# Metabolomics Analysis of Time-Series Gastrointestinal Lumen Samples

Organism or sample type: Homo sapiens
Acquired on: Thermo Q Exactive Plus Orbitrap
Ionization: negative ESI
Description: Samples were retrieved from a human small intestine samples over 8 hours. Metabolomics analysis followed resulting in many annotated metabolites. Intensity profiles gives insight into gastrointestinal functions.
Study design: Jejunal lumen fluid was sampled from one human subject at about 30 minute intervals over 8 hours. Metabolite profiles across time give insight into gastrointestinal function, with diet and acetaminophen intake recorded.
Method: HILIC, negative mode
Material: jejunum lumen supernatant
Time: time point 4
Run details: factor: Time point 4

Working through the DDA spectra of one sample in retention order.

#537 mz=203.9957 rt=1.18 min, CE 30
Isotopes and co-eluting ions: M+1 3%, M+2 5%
124.0386;1.00 (C6H6NO2- (SO3 lost)), 203.9954;0.15 (C6H6NO5S- precursor), 79.9557;0.14, 80.9636;0.08 (HO3S- (C6H5NO2 lost))
Call: Likely formula C6H7NO5S ([M-H]-, ion C6H6NO5S-). Class: Organic sulfuric acids and derivatives.
Candidates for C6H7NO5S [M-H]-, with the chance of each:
- (3-amino-5-hydroxyphenyl) hydrogen sulfate, Nc1cc(O)cc(OS(=O)(=O)O)c1 10%
- something else 90%

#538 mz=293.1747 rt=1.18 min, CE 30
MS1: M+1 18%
221.1534;1.00 (C14H21O2- (C3H4O2 lost)), 236.1041;0.91, 220.1450;0.34, 293.1779;0.15, 71.0122;0.09 (C3H3O2-)
Call: Composition C17H25O4-; not identified further.

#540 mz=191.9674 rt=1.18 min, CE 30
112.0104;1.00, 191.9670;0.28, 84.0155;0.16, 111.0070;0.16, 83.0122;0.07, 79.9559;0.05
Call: Not annotated.

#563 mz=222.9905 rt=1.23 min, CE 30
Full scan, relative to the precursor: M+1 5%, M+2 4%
143.0332;1.00 (C6H7O4- (SO3 lost)), 222.9905;0.30 (C6H7O7S- precursor), 113.0227;0.23 (C5H5O3- (CH2O4S lost)), 96.9583;0.13 (HO4S- (C6H6O3 lost)), 111.0071;0.10 (C5H3O3- (CH4O4S lost)), 141.0179;0.05 (C6H5O4- (H2O3S lost))
Call: Ion formula probably C6H7O7S-.

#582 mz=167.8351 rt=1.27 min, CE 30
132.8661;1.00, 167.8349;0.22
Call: No annotation.

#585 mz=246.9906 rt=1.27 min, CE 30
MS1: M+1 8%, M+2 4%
167.0333;1.00 (C8H7O4- (SO3 lost)), 246.9905;0.20 (C8H7O7S- precursor), 123.0433;0.04 (C7H7O2- (CO5S lost))
Call: Likely formula C8H8O7S ([M-H]-, ion C8H7O7S-).
Candidates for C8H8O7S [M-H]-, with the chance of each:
- 2-[4-hydroxy-3-(sulfooxy)phenyl]acetic acid, O=C(O)Cc1ccc(O)c(OS(=O)(=O)O)c1 12%
- vanillic acid sulfateacid lactone, COc1cc(C(=O)O)ccc1OS(=O)(=O)O 7%
- 4-methoxy-3-(sulfooxy)benzoic acid, COc1ccc(C(=O)O)cc1OS(=O)(=O)O 5%
- something else 76%

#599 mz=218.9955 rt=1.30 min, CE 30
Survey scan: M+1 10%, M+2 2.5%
139.0383;1.00 (C7H7O3- (SO3 lost)), 218.9956;0.74 (C7H7O6S- precursor), 80.9634;0.37 (HO3S- (C7H6O3 lost)), 137.0225;0.08 (C7H5O3- (H2O3S lost)), 79.9555;0.07, 76.1063;0.05,
61.9564;0.05
Call: Likely formula C7H8O6S ([M-H]-, ion C7H7O6S-). Class: Organic sulfuric acids and derivatives.
Candidates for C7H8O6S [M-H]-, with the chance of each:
- Methylpyrogallol sulfate 2, COc1cccc(OS(=O)(=O)O)c1O 8%
- Methylpyrogallol sulfate 1, COc1cccc(O)c1OS(=O)(=O)O 8%
- (4-hydroxy-2-methoxyphenyl) hydrogen sulfate, COc1cc(O)ccc1OS(=O)(=O)O 4%
- 2-methylpyrogallol sulfate, COc1c(O)cccc1OS(=O)(=O)O 4%
- something else 76%

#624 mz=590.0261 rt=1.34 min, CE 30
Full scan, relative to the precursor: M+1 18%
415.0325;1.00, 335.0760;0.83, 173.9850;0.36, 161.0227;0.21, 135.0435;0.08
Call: Unassigned.

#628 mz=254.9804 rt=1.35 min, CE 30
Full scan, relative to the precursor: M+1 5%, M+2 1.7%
175.0231;1.00 (C6H7O6- (SO3 lost)), 254.9802;0.26 (C6H7O9S- precursor), 115.0020;0.18 (C4H3O4- (C2H4O5S lost)), 71.0123;0.05 (C3H3O2- (C3H4O7S lost))
Call: Likely formula C6H8O9S ([M-H]-, ion C6H7O9S-).
Candidates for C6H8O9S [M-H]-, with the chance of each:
- ascorbic acid 2-sulfate, O=C1OC(C(O)CO)C(O)=C1OS(=O)(=O)O 24%
- Ascorbic acid 3-sulfate, O=C1OC(C(O)CO)C(OS(=O)(=O)O)=C1O 8%
- something else 68%

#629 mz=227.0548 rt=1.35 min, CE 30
227.0546;1.00 (C10H11O6- precursor), 183.0647;0.72 (C9H11O4- (CO2 lost)), 113.0227;0.41 (C5H5O3- (C5H6O3 lost)), 126.9032;0.28, 109.0641;0.18 (C7H9O- (C3H2O5 lost)), 99.9241;0.16,
97.0276;0.09 (C5H5O2- (C5H6O4 lost)), 165.0534;0.09 (C9H9O3- (CH2O3 lost)), 153.0545;0.09 (C8H9O3- (C2H2O3 lost)), 111.0431;0.07 (C6H7O2- (C4H4O4 lost)), 139.0747;0.07 (C8H11O2- (C2O4 lost))
Call: Composition C10H11O6-; not identified further.

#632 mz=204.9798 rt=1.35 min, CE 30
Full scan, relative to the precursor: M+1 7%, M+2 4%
125.0227;1.00 (C6H5O3- (SO3 lost)), 204.9797;0.66 (C6H5O6S- precursor), 123.0071;0.21, 80.9635;0.09 (HO3S- (C6H4O3 lost)), 79.9557;0.05
Call: Likely formula C6H6O6S ([M-H]-, ion C6H5O6S-). Class: Organic sulfuric acids and derivatives.
Candidates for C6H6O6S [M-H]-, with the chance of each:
- Pyrogallol-2-O-sulfate, O=S(=O)(O)Oc1c(O)cccc1O 6%
- 4-hydroxycatechol sulfate, O=S(=O)(O)Oc1cc(O)ccc1O 6%
- Pyrogallol-1-O-sulphate, O=S(=O)(O)Oc1cccc(O)c1O 4%
- (3,4-dihydroxyphenyl) hydrogen sulfate, O=S(=O)(O)Oc1ccc(O)c(O)c1 (in silico) 4%
- something else 80%

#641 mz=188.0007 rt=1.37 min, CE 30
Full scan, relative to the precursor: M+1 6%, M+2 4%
108.0437;1.00 (C6H6NO- (SO3 lost)), 188.0007;0.63 (C6H6NO4S- precursor)
Call: Likely formula C6H7NO4S ([M-H]-, ion C6H6NO4S-).
Candidates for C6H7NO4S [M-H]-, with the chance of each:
- (3-aminophenyl) hydrogen sulfate, Nc1cccc(OS(=O)(=O)O)c1 6%
- Cc1ccc(OS(=O)(=O)O)cn1 (in silico) 4%
- 4-aminophenyl hydrogen sulfate, Nc1ccc(OS(=O)(=O)O)cc1 4%
- something else 86%

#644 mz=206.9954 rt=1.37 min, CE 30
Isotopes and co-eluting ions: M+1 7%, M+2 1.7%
206.9952;1.00 (C6H7O6S- precursor), 79.9557;0.62, 127.0383;0.35 (C6H7O3- (SO3 lost)), 80.9634;0.33 (HO3S- (C6H6O3 lost)), 71.0487;0.22 (C4H7O- (C2O5S lost)), 179.0003;0.07 (C5H7O5S- (CO lost)),
125.0229;0.04 (C6H5O3- (H2O3S lost)), 192.9258;0.04, 63.9226;0.03
Call: Likely formula C6H8O6S ([M-H]-, ion C6H7O6S-).
Candidates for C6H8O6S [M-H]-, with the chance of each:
- furaneol sulfate, CC1=C(OS(=O)(=O)O)C(=O)C(C)O1 34%
- 4.5-Dimethyl-3-hydroxy-2,5-dihydrofuran-2-one sulfate, CC1=C(OS(=O)(=O)O)C(=O)OC1C 5%
- something else 61%

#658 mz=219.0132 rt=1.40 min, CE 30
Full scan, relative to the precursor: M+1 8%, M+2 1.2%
99.0071;1.00 (C4H3O3- (C3H4O5 lost)), 129.0176;0.60 (C5H5O4- (C2H2O4 lost)), 111.0070;0.55 (C5H3O3- (C2H4O5 lost)), 71.0122;0.52 (C3H3O2- (C4H4O6 lost)), 57.0330;0.47 (C3H5O- (C4H2O7 lost)), 85.0278;0.31 (C4H5O2- (C3H2O6 lost)),
83.0121;0.21 (C4H3O2- (C3H4O6 lost)), 73.0279;0.19 (C3H5O2- (C4H2O6 lost)), 68.9966;0.07 (C3HO2- (C4H6O6 lost)), 67.0172;0.07 (C4H3O- (C3H4O7 lost)), 173.0072;0.06 (C6H5O6- (CH2O2 lost)), 139.0383;0.05,
79.9556;0.05, 203.9716;0.05
Call: Composition C7H7O8-; not identified further.

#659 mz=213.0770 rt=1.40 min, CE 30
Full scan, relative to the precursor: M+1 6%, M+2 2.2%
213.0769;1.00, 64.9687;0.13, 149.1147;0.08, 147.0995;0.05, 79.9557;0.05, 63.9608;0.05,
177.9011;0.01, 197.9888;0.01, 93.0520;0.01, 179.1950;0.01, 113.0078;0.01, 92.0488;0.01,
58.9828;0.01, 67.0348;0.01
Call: No confident match or formula.

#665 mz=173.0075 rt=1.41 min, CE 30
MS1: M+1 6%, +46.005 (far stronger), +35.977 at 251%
71.0122;1.00 (C3H3O2- (C3H2O4 lost)), 99.0071;0.45 (C4H3O3- (C2H2O3 lost)), 73.0279;0.23 (C3H5O2- (C3O4 lost)), 111.0070;0.17 (C5H3O3- (CH2O3 lost)), 83.0122;0.17 (C4H3O2- (C2H2O4 lost)), 57.0330;0.11 (C3H5O- (C3O5 lost)),
67.0172;0.09 (C4H3O- (C2H2O5 lost)), 59.0122;0.05 (C2H3O2- (C4H2O4 lost)), 87.0070;0.04 (C3H3O3- (C3H2O3 lost))
Call: Likely formula C6H6O6 ([M-H]-, ion C6H5O6-).

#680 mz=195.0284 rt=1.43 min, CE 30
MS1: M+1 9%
151.0384;1.00 (C8H7O3- (CO2 lost)), 195.0284;0.49 (C9H7O5- precursor), 123.0435;0.25 (C7H7O2- (C2O3 lost)), 160.8405;0.09
Call: Likely formula C9H8O5 ([M-H]-, ion C9H7O5-). Class: Benzene and substituted derivatives.

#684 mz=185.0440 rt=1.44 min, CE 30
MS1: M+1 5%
185.0439;1.00 (C8H9O5- precursor), 141.0540;0.44 (C7H9O3- (CO2 lost)), 123.0434;0.28 (C7H7O2- (CH2O3 lost)), 97.0642;0.19 (C6H9O- (C2O4 lost)), 167.0337;0.08 (C8H7O4- (H2O lost)), 79.0537;0.07 (C6H7- (C2H2O5 lost)),
97.0273;0.02 (C5H5O2- (C3H4O3 lost))
Call: Likely formula C8H10O5 ([M-H]-, ion C8H9O5-).
Candidates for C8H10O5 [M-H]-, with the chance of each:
- Endothall, O=C(O)C1C2CCC(O2)C1C(=O)O 14%
- 3-(2-hydroxy-4-methyl-5-oxo-2H-furan-3-yl)propanoic acid, CC1=C(CCC(=O)O)C(O)OC1=O 10%
- O=C(O)C1=CC(O)CC(C(=O)O)C1 (in silico) 4%
- something else 72%

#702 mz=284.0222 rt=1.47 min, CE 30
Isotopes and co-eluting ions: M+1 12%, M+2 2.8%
204.0649;1.00 (C11H10NO3- (SO3 lost)), 284.0218;0.48 (C11H10NO6S- precursor), 161.0592;0.24 (C10H9O2- (CHNO4S lost))
Call: Likely formula C11H11NO6S ([M-H]-, ion C11H10NO6S-).

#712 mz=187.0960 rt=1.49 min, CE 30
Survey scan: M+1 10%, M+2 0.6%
125.0954;1.00 (C8H13O- (CH2O3 lost)), 187.0959;0.61 (C9H15O4- precursor), 97.0642;0.06 (C6H9O- (C3H6O3 lost))
Call: C9H16O4, seen as [M-H]-. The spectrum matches Azelaic acid, O=C(O)CCCCCCCC(=O)O (MSI level 2). Lipid shorthand: FA 9:1;O2. Class: Lipids and lipid-like molecules / Fatty Acyls.

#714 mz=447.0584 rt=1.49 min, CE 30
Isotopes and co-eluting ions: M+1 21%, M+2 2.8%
367.1017;1.00 (C17H19O9- (SO3 lost)), 161.0228;0.74 (C9H5O3-), 447.0584;0.29 (C17H19O12S- precursor), 135.0434;0.16 (C8H7O2-), 179.0332;0.05 (C9H7O4-)
Call: Likely formula C17H20O12S ([M-H]-, ion C17H19O12S-).

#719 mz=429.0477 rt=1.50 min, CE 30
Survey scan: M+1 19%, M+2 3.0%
349.0912;1.00 (C17H17O8- (SO3 lost)), 193.0490;0.37 (C10H9O4-), 175.0384;0.33 (C10H7O3-), 429.0477;0.30 (C17H17O11S- precursor), 173.0439;0.11 (C7H9O5-)
Call: Likely formula C17H18O11S ([M-H]-, ion C17H17O11S-).
Candidates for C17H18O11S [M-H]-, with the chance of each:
- COc1cc(C=CC(=O)OC2CC3(O)CC(OC3=O)C2O)ccc1OS(=O)(=O)O (in silico) 13%
- COc1cc(C=CC(=O)OC2C(O)CC3(O)CC2OC3=O)ccc1OS(=O)(=O)O (in silico) 4%
- COc1cc(C=CC(=O)OC2CC(C(=O)O)=CC(O)C2OS(=O)(=O)O)ccc1O (in silico) 3%
- something else 80%

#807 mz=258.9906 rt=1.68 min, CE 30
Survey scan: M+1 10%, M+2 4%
179.0334;1.00 (C9H7O4- (SO3 lost)), 135.0434;0.23 (C8H7O2- (CO5S lost)), 258.9907;0.18 (C9H7O7S- precursor), 96.9584;0.04 (HO4S- (C9H6O3 lost))
Call: Likely formula C9H8O7S ([M-H]-, ion C9H7O7S-).

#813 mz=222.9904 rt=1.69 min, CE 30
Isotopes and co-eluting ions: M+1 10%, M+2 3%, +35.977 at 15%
143.0333;1.00 (C6H7O4- (SO3 lost)), 113.0226;0.22 (C5H5O3- (CH2O4S lost)), 222.9906;0.17 (C6H7O7S- precursor), 111.0072;0.10 (C5H3O3- (CH4O4S lost))
Call: Ion formula probably C6H7O7S-.

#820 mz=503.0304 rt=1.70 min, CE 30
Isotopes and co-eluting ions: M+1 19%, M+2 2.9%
423.0740;1.00 (C19H19O9S- (SO3 lost)), 283.0962;0.20, 313.1076;0.11 (C18H17O5- (CH2O7S2 lost)), 343.1167;0.11, 151.0387;0.06 (C8H7O3-)
Call: Likely formula C19H20O12S2 ([M-H]-, ion C19H19O12S2-).
Candidates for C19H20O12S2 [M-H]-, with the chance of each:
- COc1cc(C2OCC3C(c4ccc(OS(=O)(=O)O)c(O)c4)OCC23)ccc1OS(=O)(=O)O (in silico) 7%
- COc1cc(C2OCC3C(c4ccc(O)c(OS(=O)(=O)O)c4)OCC23)ccc1OS(=O)(=O)O (in silico) 6%
- COc1cc(C2OCC3C(c4ccc(OS(=O)(=O)O)c(OS(=O)(=O)O)c4)OCC23)ccc1O (in silico) 3%
- something else 84%

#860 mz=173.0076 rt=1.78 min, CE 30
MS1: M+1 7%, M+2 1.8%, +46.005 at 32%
142.9967;1.00 (C5H3O5- (CH2O lost)), 112.9862;0.80 (C4HO4- (C2H4O2 lost)), 71.0122;0.71 (C3H3O2- (C3H2O4 lost)), 99.0071;0.45 (C4H3O3- (C2H2O3 lost)), 129.0905;0.35, 111.0798;0.24,
124.9865;0.13, 173.0078;0.10 (C6H5O6- precursor), 111.0075;0.09 (C5H3O3- (CH2O3 lost)), 59.0123;0.09 (C2H3O2- (C4H2O4 lost)), 154.9460;0.07, 83.0122;0.07 (C4H3O2- (C2H2O4 lost)),
73.0280;0.05 (C3H5O2- (C3O4 lost))
Call: Level 3: C6H6O6 | [M-H]- | Dehydroascorbic acid or isomer | O=C1OC(C(O)CO)C(=O)C1=O. Class: Lactones.

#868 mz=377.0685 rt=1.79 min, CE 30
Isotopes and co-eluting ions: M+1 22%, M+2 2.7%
377.0684;1.00 (C18H17O7S- precursor), 297.1119;0.79 (C18H17O4- (SO3 lost)), 253.1224;0.09 (C17H17O2- (CO5S lost)), 107.0488;0.04 (C7H7O-), 189.0547;0.03 (C11H9O3- (C7H8O4S lost))
Call: Likely formula C18H18O7S ([M-H]-, ion C18H17O7S-).
Candidates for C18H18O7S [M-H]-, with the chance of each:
- Enterolactone 3''-sulfate, O=C1OCC(Cc2cccc(OS(=O)(=O)O)c2)C1Cc1cccc(O)c1 27%
- Enterolactone 3'-sulfate, O=C1OCC(Cc2cccc(O)c2)C1Cc1cccc(OS(=O)(=O)O)c1 27%
- something else 46%

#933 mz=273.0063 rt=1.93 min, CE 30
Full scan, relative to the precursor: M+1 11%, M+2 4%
193.0491;1.00 (C10H9O4- (SO3 lost)), 178.0256;0.14, 273.0064;0.14 (C10H9O7S- precursor), 149.0591;0.10 (C9H9O2- (CO5S lost)), 134.0356;0.08, 96.9584;0.06 (HO4S- (C10H8O3 lost))
Call: Likely formula C10H10O7S ([M-H]-, ion C10H9O7S-). Class: Cinnamic acids and derivatives.
Candidates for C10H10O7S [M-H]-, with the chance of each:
- ferulic acid 4-sulfate, COc1cc(C=CC(=O)O)ccc1OS(=O)(=O)O 48%
- Isoferulic acid 3-sulfate, COc1ccc(C=CC(=O)O)cc1OS(=O)(=O)O 9%
- something else 43%

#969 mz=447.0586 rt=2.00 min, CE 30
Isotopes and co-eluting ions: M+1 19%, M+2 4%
161.0227;1.00 (C9H5O3-), 367.1017;0.81 (C17H19O9- (SO3 lost)), 447.0583;0.36 (C17H19O12S- precursor), 135.0438;0.05 (C8H7O2-)
Call: Likely formula C17H20O12S ([M-H]-, ion C17H19O12S-).

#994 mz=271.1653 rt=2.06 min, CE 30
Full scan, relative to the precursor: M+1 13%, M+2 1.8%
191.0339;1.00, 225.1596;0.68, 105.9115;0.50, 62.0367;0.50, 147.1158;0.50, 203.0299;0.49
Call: Not annotated.
